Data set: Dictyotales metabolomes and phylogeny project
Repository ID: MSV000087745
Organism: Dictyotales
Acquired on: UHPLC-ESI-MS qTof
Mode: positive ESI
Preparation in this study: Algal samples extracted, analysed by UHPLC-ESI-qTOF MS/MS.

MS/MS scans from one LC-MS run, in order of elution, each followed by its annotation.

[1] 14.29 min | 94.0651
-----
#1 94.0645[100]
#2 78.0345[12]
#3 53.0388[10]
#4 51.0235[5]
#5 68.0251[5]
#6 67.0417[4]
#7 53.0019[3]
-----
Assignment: Composition C6H8N+; not identified further. Estimated probability 1.00.
Fragment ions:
- m/z 94.0645 C6H8N+ (precursor)
- m/z 78.0345 C5H4N+
- m/z 53.0388 C4H5+
- m/z 51.0235 C4H3+

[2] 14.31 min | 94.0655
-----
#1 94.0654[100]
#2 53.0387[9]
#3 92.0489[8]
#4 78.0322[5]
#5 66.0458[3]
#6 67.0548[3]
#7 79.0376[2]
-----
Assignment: Composition C6H8N+; not identified further. Estimated probability 0.92.
Fragment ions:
- m/z 94.0654 C6H8N+ (precursor)
- m/z 67.0548 C5H7+
- m/z 53.0387 C4H5+

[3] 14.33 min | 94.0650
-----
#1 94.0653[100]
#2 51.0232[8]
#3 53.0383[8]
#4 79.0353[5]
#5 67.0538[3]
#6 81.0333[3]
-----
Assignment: Composition C6H8N+; not identified further. Estimated probability 1.00.
Fragment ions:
- m/z 94.0653 C6H8N+ (precursor)
- m/z 67.0538 C5H7+
- m/z 53.0383 C4H5+
- m/z 51.0232 C4H3+

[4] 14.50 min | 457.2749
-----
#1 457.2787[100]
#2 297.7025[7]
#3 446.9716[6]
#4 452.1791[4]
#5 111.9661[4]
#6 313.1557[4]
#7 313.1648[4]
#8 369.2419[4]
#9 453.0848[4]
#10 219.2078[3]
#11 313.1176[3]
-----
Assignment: No confident match or formula.

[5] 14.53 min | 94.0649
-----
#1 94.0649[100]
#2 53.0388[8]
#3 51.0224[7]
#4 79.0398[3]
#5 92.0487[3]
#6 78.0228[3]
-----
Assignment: Composition C6H8N+; not identified further. Estimated probability 1.00.
Fragment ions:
- m/z 94.0649 C6H8N+ (precursor)
- m/z 53.0388 C4H5+
- m/z 51.0224 C4H3+

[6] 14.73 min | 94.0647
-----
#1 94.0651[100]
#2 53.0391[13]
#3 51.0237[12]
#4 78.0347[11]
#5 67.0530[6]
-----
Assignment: Composition C6H8N+; not identified further. Likely class: Pyridines and derivatives. Estimated probability 1.00.
Fragment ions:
- m/z 94.0651 C6H8N+ (precursor)
- m/z 78.0347 C5H4N+
- m/z 53.0391 C4H5+
- m/z 51.0237 C4H3+

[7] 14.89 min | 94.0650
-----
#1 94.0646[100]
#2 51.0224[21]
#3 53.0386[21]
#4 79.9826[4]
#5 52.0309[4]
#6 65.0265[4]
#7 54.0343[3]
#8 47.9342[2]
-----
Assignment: Composition C6H8N+; not identified further. Estimated probability 0.96.
Fragment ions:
- m/z 94.0646 C6H8N+ (precursor)
- m/z 65.0265 C4H3N+•
- m/z 54.0343 C3H4N+
- m/z 53.0386 C4H5+
- m/z 51.0224 C4H3+

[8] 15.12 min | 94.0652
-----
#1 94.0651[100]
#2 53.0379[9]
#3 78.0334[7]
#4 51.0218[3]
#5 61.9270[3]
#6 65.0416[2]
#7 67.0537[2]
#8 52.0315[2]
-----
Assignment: Composition C6H8N+; not identified further. Likely class: Pyridines and derivatives. Estimated probability 1.00.
Fragment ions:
- m/z 94.0651 C6H8N+ (precursor)
- m/z 78.0334 C5H4N+
- m/z 67.0537 C5H7+
- m/z 53.0379 C4H5+
